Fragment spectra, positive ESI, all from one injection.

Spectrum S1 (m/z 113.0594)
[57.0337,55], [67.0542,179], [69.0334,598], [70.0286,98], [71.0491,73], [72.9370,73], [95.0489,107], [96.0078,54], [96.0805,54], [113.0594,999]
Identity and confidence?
The ion is C6H9O2+. tR 2.2 min.
Candidates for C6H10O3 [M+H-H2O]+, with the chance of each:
- (Hydroxyethyl)methacrylate, C=C(C)C(=O)OCCO: 0.14
- none of these: 0.86
Peaks:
- 57.0337: C3H5O+ (loss of C3H4O)
- 67.0542: C5H7+ (loss of CH2O2)
- 69.0334: C4H5O+ (loss of C2H4O)
- 71.0491: C4H7O+ (loss of C2H2O)
- 95.0489: C6H7O+ (loss of H2O)
- 113.0594: C6H9O2+ (precursor)

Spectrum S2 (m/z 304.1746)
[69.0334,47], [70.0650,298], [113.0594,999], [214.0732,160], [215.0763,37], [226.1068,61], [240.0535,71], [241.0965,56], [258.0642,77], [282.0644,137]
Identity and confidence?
The ion is C14H26NO6+. tR 2.3 min.
Candidates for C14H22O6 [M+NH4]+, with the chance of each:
- C=C(C)C(=O)OCCOCCOCCOC(=O)C(=C)C: 0.30
- none of these: 0.70
Peaks:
- 69.0334: C4H5O+
- 70.0650: C4H8N+
- 113.0594: C6H9O2+
- 226.1068: C11H16NO4+ (loss of C3H10O2)

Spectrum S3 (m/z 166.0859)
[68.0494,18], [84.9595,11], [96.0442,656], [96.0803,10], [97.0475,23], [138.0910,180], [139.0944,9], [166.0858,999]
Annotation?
The ion is C9H12NO2+. tR 2.2 min.
Peaks:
- 96.0442: C5H6NO+ (loss of C4H6O)
- 138.0910: C8H12NO+ (loss of CO)
- 166.0858: C9H12NO2+ (precursor)

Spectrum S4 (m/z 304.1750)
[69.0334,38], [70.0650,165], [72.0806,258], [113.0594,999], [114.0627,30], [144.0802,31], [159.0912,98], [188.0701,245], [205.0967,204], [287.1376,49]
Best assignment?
The ion is C14H26NO6+. tR 2.5 min.
Peaks:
- 113.0594: C6H9O2+
- 188.0701: C11H10NO2+

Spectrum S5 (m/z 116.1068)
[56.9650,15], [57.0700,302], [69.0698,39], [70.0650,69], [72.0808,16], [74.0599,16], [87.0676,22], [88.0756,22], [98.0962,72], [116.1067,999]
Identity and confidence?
The ion is C6H14NO+. tR 2.7 min.
Peaks:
- 57.0700: C4H9+ (loss of C2H5NO)
- 69.0698: C5H9+ (loss of CH5NO)
- 70.0650: C4H8N+ (loss of C2H6O)
- 72.0808: C4H10N+ (loss of C2H4O)
- 74.0599: C3H8NO+ (loss of C3H6)
- 88.0756: C4H10NO+ (loss of C2H4)
- 98.0962: C6H12N+ (loss of H2O)
- 116.1067: C6H14NO+ (precursor)

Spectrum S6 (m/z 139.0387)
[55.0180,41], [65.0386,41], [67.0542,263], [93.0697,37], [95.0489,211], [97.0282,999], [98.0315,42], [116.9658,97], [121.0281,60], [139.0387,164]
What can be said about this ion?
The ion is C7H7O3+. tR 2.4 min.
Peaks:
- 55.0180: C3H3O+ (loss of C4H4O2)
- 65.0386: C5H5+ (loss of C2H2O3)
- 67.0542: C5H7+ (loss of C2O3)
- 95.0489: C6H7O+ (loss of CO2)
- 97.0282: C5H5O2+ (loss of C2H2O)
- 121.0281: C7H5O2+ (loss of H2O)
- 139.0387: C7H7O3+ (precursor)

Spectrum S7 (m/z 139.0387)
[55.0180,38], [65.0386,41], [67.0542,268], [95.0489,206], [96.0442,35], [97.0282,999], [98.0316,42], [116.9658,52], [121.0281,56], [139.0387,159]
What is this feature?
The ion is C7H7O3+. tR 2.2 min.
Peaks:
- 65.0386: C5H5+ (loss of C2H2O3)
- 67.0542: C5H7+ (loss of C2O3)
- 95.0489: C6H7O+ (loss of CO2)
- 97.0282: C5H5O2+ (loss of C2H2O)
- 121.0281: C7H5O2+ (loss of H2O)
- 139.0387: C7H7O3+ (precursor)

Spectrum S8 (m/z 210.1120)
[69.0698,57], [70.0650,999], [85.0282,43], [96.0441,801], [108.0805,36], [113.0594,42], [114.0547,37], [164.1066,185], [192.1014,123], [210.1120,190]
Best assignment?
The ion is C11H16NO3+. tR 2.5 min.
Peaks:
- 69.0698: C5H9+
- 70.0650: C4H8N+
- 85.0282: C4H5O2+
- 96.0441: C5H6NO+
- 113.0594: C6H9O2+ (loss of C5H7NO)
- 164.1066: C10H14NO+ (loss of CH2O2)
- 192.1014: C11H14NO2+ (loss of H2O)
- 210.1120: C11H16NO3+ (precursor)

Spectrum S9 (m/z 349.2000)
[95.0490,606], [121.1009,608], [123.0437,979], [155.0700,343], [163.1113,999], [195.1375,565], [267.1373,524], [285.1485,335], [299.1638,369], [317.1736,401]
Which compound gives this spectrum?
Precursor ion composition C20H29O5+; no structure assigned. tR 2.3 min.
Peaks:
- 95.0490: C6H7O+
- 121.1009: C9H13+
- 123.0437: C7H7O2+
- 155.0700: C8H11O3+
- 163.1113: C11H15O+
- 195.1375: C12H19O2+
- 267.1373: C18H19O2+ (loss of C2H10O3)
- 285.1485: C18H21O3+ (loss of C2H8O2)
- 299.1638: C19H23O3+ (loss of CH6O2)
- 317.1736: C19H25O4+ (loss of CH4O)

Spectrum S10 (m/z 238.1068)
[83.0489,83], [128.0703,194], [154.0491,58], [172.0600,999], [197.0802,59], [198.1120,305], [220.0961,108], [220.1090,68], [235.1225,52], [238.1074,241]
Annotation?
Best ion formula, uncertain: C12H16NO4+. tR 2.6 min.
Peaks:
- 83.0489: C5H7O+
- 128.0703: C6H10NO2+
- 154.0491: C7H8NO3+ (loss of C5H8O)
- 172.0600: C7H10NO4+ (loss of C5H6)
- 197.0802: C10H13O4+ (loss of C2H3N)
- 220.0961: C12H14NO3+ (loss of H2O)
- 238.1074: C12H16NO4+ (precursor)

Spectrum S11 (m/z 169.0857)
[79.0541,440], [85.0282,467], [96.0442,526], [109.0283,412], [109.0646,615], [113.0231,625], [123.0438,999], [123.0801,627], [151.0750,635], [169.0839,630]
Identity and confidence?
C9H13O3+ fits the precursor and fragments; [M+H]+ of C9H12O3. Structure not assigned. tR 2.2 min.
Peaks:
- 79.0541: C6H7+ (loss of C3H6O3)
- 85.0282: C4H5O2+ (loss of C5H8O)
- 109.0283: C6H5O2+ (loss of C3H8O)
- 109.0646: C7H9O+ (loss of C2H4O2)
- 113.0231: C5H5O3+ (loss of C4H8)
- 123.0438: C7H7O2+ (loss of C2H6O)
- 123.0801: C8H11O+ (loss of CH2O2)
- 151.0750: C9H11O2+ (loss of H2O)
- 169.0839: C9H13O3+ (precursor)

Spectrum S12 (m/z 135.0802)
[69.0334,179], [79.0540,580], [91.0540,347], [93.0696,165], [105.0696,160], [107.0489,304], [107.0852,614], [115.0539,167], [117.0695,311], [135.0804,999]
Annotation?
The ion is C9H11O+. tR 2.6 min.
Peaks:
- 69.0334: C4H5O+ (loss of C5H6)
- 79.0540: C6H7+ (loss of C3H4O)
- 91.0540: C7H7+ (loss of C2H4O)
- 93.0696: C7H9+ (loss of C2H2O)
- 105.0696: C8H9+ (loss of CH2O)
- 107.0489: C7H7O+ (loss of C2H4)
- 107.0852: C8H11+ (loss of CO)
- 117.0695: C9H9+ (loss of H2O)
- 135.0804: C9H11O+ (precursor)

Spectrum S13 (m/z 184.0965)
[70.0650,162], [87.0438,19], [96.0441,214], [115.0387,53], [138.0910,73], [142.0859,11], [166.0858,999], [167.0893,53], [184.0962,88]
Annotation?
The ion is C9H14NO3+. tR 2.3 min.
Peaks:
- 70.0650: C4H8N+
- 96.0441: C5H6NO+ (loss of C4H8O2)
- 115.0387: C5H7O3+ (loss of C4H7N)
- 138.0910: C8H12NO+ (loss of CH2O2)
- 166.0858: C9H12NO2+ (loss of H2O)
- 184.0962: C9H14NO3+ (precursor)

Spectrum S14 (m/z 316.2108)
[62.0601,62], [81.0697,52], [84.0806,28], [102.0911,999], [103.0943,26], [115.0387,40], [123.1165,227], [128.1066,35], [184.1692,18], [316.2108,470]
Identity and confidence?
Likely formula C16H29NO5 ([M+H]+, ion C16H30NO5+). tR 2.2 min.
Candidates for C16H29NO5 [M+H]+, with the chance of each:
- COC(=O)CCC(=O)OCCN1C(C)(C)CC(O)CC1(C)C: 0.11
- CC1(C)CC(OC(=O)CCCC(=O)O)CC(C)(C)N1CCO (in silico): 0.03
- COC(=O)CCC(=O)OC1CC(C)(C)N(CCO)C(C)(C)C1 (in silico): 0.03
- none of these: 0.83
Peaks:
- 62.0601: C2H8NO+
- 81.0697: C6H9+
- 102.0911: C5H12NO+
- 115.0387: C5H7O3+
- 123.1165: C9H15+
- 316.2108: C16H30NO5+ (precursor)

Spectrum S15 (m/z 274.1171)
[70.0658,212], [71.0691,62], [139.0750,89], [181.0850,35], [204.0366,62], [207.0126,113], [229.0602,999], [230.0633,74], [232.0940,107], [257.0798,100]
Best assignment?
Unknown. tR 2.6 min.

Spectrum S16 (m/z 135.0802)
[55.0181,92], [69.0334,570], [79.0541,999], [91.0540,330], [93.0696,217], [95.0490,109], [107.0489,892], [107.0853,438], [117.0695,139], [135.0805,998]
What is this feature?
The ion is C9H11O+. tR 2.4 min.
Peaks:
- 55.0181: C3H3O+ (loss of C6H8)
- 69.0334: C4H5O+ (loss of C5H6)
- 79.0541: C6H7+ (loss of C3H4O)
- 91.0540: C7H7+ (loss of C2H4O)
- 93.0696: C7H9+ (loss of C2H2O)
- 95.0490: C6H7O+ (loss of C3H4)
- 107.0489: C7H7O+ (loss of C2H4)
- 107.0853: C8H11+ (loss of CO)
- 117.0695: C9H9+ (loss of H2O)
- 135.0805: C9H11O+ (precursor)

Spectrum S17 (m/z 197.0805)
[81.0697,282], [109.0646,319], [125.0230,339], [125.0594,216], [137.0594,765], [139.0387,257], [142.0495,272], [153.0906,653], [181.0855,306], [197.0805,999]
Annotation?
The ion is C10H13O4+. tR 2.4 min.
Peaks:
- 81.0697: C6H9+
- 109.0646: C7H9O+ (loss of C3H4O3)
- 125.0230: C6H5O3+ (loss of C4H8O)
- 125.0594: C7H9O2+ (loss of C3H4O2)
- 137.0594: C8H9O2+ (loss of C2H4O2)
- 139.0387: C7H7O3+ (loss of C3H6O)
- 153.0906: C9H13O2+ (loss of CO2)
- 197.0805: C10H13O4+ (precursor)

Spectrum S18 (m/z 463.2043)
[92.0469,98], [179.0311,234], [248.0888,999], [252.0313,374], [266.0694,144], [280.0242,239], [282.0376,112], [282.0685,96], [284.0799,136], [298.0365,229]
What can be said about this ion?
Unassigned. tR 2.3 min.

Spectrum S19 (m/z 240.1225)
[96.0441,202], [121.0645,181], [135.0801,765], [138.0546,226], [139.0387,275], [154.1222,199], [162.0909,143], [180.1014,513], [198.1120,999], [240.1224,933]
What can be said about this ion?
The ion is C12H18NO4+. tR 2.2 min.
Peaks:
- 96.0441: C5H6NO+
- 121.0645: C8H9O+
- 135.0801: C9H11O+
- 138.0546: C7H8NO2+
- 139.0387: C7H7O3+
- 154.1222: C9H16NO+ (loss of C3H2O3)
- 162.0909: C10H12NO+ (loss of C2H6O3)
- 180.1014: C10H14NO2+ (loss of C2H4O2)
- 198.1120: C10H16NO3+ (loss of C2H2O)
- 240.1224: C12H18NO4+ (precursor)

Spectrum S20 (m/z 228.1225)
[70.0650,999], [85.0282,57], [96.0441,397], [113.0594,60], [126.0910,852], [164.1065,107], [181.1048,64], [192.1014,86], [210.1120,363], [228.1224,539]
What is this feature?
Likely formula C11H17NO4 ([M+H]+, ion C11H18NO4+). tR 2.3 min.
Peaks:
- 70.0650: C4H8N+
- 85.0282: C4H5O2+
- 96.0441: C5H6NO+
- 113.0594: C6H9O2+
- 126.0910: C7H12NO+
- 164.1065: C10H14NO+ (loss of CH2O2 + H2O)
- 192.1014: C11H14NO2+ (loss of 2 H2O)
- 210.1120: C11H16NO3+ (loss of H2O)
- 228.1224: C11H18NO4+ (precursor)

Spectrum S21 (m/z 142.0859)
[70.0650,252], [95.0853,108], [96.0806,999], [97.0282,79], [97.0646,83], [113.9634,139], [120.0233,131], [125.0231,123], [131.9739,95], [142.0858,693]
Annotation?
The ion is C7H12NO2+. tR 2.3 min.
Peaks:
- 70.0650: C4H8N+ (loss of C3H4O2)
- 96.0806: C6H10N+ (loss of CH2O2)
- 97.0282: C5H5O2+ (loss of C2H7N)
- 97.0646: C6H9O+ (loss of CH3NO)
- 142.0858: C7H12NO2+ (precursor)

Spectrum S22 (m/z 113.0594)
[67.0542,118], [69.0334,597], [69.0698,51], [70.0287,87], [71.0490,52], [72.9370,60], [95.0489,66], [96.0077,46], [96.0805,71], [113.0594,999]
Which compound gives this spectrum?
The ion is C6H9O2+. Possibly formed in the source. tR 2.5 min.
Peaks:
- 67.0542: C5H7+ (loss of CH2O2)
- 69.0334: C4H5O+ (loss of C2H4O)
- 69.0698: C5H9+ (loss of CO2)
- 71.0490: C4H7O+ (loss of C2H2O)
- 95.0489: C6H7O+ (loss of H2O)
- 113.0594: C6H9O2+ (precursor)

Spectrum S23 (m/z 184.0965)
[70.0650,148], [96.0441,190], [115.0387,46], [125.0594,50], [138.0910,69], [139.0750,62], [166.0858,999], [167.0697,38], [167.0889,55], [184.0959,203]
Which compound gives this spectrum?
Likely formula C9H13NO3 ([M+H]+, ion C9H14NO3+). tR 2.5 min.
Candidates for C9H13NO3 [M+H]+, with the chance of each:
- 3-Aipta, CC(=O)C1=C(O)C(C(C)C)NC1=O: 0.16
- none of these: 0.84
Peaks:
- 70.0650: C4H8N+
- 96.0441: C5H6NO+ (loss of C4H8O2)
- 115.0387: C5H7O3+ (loss of C4H7N)
- 125.0594: C7H9O2+ (loss of C2H5NO)
- 138.0910: C8H12NO+ (loss of CH2O2)
- 139.0750: C8H11O2+ (loss of CH3NO)
- 166.0858: C9H12NO2+ (loss of H2O)
- 184.0959: C9H14NO3+ (precursor)

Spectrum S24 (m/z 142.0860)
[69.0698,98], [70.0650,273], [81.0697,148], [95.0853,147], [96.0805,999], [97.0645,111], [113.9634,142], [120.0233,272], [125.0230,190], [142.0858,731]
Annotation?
The ion is C7H12NO2+. tR 2.5 min.
Peaks:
- 69.0698: C5H9+ (loss of C2H3NO2)
- 70.0650: C4H8N+ (loss of C3H4O2)
- 81.0697: C6H9+ (loss of CH3NO2)
- 96.0805: C6H10N+ (loss of CH2O2)
- 97.0645: C6H9O+ (loss of CH3NO)
- 142.0858: C7H12NO2+ (precursor)

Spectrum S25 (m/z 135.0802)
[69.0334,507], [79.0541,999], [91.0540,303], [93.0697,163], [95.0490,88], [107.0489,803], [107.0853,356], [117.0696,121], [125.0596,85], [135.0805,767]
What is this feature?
The ion is C9H11O+. May be an in-source fragment of S19. tR 2.2 min.
Peaks:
- 69.0334: C4H5O+ (loss of C5H6)
- 79.0541: C6H7+ (loss of C3H4O)
- 91.0540: C7H7+ (loss of C2H4O)
- 93.0697: C7H9+ (loss of C2H2O)
- 95.0490: C6H7O+ (loss of C3H4)
- 107.0489: C7H7O+ (loss of C2H4)
- 107.0853: C8H11+ (loss of CO)
- 117.0696: C9H9+ (loss of H2O)
- 135.0805: C9H11O+ (precursor)

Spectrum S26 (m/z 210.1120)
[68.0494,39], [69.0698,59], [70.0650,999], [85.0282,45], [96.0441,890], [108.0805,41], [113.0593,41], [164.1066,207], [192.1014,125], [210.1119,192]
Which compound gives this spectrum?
The ion is C11H16NO3+. tR 2.3 min.
Peaks:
- 69.0698: C5H9+
- 70.0650: C4H8N+
- 85.0282: C4H5O2+
- 96.0441: C5H6NO+
- 108.0805: C7H10N+
- 113.0593: C6H9O2+ (loss of C5H7NO)
- 164.1066: C10H14NO+ (loss of CH2O2)
- 192.1014: C11H14NO2+ (loss of H2O)
- 210.1119: C11H16NO3+ (precursor)

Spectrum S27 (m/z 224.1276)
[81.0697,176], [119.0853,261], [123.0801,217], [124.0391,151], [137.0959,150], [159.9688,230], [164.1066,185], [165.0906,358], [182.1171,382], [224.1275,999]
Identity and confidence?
The ion is C12H18NO3+. tR 2.6 min.
Peaks:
- 81.0697: C6H9+
- 119.0853: C9H11+
- 123.0801: C8H11O+
- 124.0391: C6H6NO2+
- 137.0959: C9H13O+ (loss of C3H5NO2)
- 164.1066: C10H14NO+ (loss of C2H4O2)
- 165.0906: C10H13O2+ (loss of C2H5NO)
- 182.1171: C10H16NO2+ (loss of C2H2O)
- 224.1275: C12H18NO3+ (precursor)

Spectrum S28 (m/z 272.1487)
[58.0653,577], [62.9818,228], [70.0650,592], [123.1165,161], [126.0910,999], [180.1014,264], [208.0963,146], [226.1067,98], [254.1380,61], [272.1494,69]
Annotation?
Likely formula C13H21NO5 ([M+H]+, ion C13H22NO5+). tR 2.3 min.
Peaks:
- 58.0653: C3H8N+
- 70.0650: C4H8N+
- 123.1165: C9H15+
- 126.0910: C7H12NO+
- 180.1014: C10H14NO2+ (loss of C3H8O3)
- 208.0963: C11H14NO3+ (loss of C2H8O2)
- 226.1067: C11H16NO4+ (loss of C2H6O)
- 254.1380: C13H20NO4+ (loss of H2O)
- 272.1494: C13H22NO5+ (precursor)

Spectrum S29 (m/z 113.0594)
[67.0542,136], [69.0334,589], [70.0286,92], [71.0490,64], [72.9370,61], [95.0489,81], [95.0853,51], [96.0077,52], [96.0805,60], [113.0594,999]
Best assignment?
The ion is C6H9O2+. Possibly formed in the source. tR 2.4 min.
Peaks:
- 67.0542: C5H7+ (loss of CH2O2)
- 69.0334: C4H5O+ (loss of C2H4O)
- 71.0490: C4H7O+ (loss of C2H2O)
- 95.0489: C6H7O+ (loss of H2O)
- 113.0594: C6H9O2+ (precursor)

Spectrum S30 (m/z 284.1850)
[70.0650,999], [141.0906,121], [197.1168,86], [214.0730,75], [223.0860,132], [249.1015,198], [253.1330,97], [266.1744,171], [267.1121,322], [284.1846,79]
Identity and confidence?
The ion is C15H26NO4+. tR 2.6 min.
Peaks:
- 70.0650: C4H8N+
- 141.0906: C8H13O2+
- 197.1168: C11H17O3+ (loss of C4H9NO)
- 266.1744: C15H24NO3+ (loss of H2O)
- 284.1846: C15H26NO4+ (precursor)

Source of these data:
Source given for the study: Alternaria
Instrument: Q Exactive
Preparation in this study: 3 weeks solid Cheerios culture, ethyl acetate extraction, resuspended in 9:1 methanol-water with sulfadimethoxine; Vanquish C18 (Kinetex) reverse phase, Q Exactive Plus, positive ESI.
Time: 3 weeks
Material: fungal culture extract
Method: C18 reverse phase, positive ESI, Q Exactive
Extract: ethyl acetate
Project: Chemical and Genetic Fungal Diversity
